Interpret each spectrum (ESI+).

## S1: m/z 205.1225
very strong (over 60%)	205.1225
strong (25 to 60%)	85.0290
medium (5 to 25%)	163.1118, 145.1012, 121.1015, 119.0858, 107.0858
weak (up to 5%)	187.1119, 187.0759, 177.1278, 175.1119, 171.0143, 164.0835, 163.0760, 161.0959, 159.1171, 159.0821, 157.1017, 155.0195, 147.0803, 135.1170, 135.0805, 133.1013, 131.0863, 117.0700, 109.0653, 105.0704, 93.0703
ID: The ion is C13H17O2+. Confidence 1.00. Elutes at 7.1 min.

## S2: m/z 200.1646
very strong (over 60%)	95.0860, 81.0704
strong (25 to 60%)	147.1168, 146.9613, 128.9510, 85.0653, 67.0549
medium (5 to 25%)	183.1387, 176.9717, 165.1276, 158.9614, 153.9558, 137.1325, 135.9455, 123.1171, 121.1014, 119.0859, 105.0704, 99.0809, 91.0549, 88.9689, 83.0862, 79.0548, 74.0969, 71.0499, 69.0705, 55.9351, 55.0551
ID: Ion formula probably C11H22NO2+. Confidence 0.88. Elutes at 6.9 min.

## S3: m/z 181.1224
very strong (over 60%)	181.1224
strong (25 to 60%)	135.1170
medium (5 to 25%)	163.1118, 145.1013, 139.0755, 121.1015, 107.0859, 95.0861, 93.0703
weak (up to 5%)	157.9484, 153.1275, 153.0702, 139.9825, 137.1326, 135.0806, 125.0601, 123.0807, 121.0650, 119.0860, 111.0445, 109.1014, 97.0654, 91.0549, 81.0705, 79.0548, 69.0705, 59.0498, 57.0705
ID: [M+H]+, C11H16O2, CC1(C)CCCC2(C)OC(=O)C=C12, Dihydroactinidiolide [level 2]. Belongs to Organoheterocyclic compounds > Benzofurans. Elutes at 7.0 min.

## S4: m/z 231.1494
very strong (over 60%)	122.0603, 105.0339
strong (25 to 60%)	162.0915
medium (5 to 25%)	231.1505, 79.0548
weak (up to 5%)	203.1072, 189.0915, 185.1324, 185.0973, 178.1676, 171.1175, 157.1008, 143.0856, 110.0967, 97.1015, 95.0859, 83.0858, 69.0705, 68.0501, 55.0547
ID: Fragment formulas: 162.0915 C10H12NO+, 122.0603 C7H8NO+, 105.0339 C7H5O+. Ion C14H19N2O+, likely [M+H]+ of C14H18N2O; structure open. Likely class: Benzene and substituted derivatives. Confidence 0.96. Elutes at 6.9 min.

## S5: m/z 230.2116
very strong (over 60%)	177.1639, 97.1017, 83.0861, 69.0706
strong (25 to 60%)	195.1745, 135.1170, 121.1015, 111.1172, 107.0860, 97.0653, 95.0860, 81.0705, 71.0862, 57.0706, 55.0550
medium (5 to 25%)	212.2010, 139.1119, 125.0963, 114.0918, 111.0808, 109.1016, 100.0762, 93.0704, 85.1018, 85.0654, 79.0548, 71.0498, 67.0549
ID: The ion is C13H28NO2+. Confidence 0.99. Elutes at 6.9 min.

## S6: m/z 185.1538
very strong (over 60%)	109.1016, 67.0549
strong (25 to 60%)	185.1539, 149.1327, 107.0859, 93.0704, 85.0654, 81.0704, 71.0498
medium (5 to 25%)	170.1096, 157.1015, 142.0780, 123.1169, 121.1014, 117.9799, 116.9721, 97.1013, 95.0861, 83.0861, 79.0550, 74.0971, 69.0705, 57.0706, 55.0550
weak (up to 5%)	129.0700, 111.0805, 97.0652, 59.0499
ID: Ion C11H21O2+, likely [M+H]+ of C11H20O2; structure open. Confidence 0.92. Elutes at 6.8 min.

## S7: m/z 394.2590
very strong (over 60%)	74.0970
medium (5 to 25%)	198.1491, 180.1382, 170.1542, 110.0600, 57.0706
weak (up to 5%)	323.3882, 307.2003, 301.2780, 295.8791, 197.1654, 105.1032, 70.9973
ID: The ion is C22H36NO5+. Confidence 0.99. Elutes at 7.2 min.

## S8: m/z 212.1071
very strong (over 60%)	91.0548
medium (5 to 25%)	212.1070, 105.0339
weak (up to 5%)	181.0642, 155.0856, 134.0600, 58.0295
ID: The ion is C14H14NO+. Likely class: Benzene and substituted derivatives. Confidence 1.00. Elutes at 7.1 min.

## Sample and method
Source given for the study: environmental samples
Mass spectrometer: Q Exactive HF
Preparation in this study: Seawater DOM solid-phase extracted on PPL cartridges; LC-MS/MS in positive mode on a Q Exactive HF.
Sample: material: seawater dissolved organic matter; setting: ocean cast 12; extract: PPL solid-phase extraction; method: LC-MS/MS positive mode, Q Exactive HF
Title: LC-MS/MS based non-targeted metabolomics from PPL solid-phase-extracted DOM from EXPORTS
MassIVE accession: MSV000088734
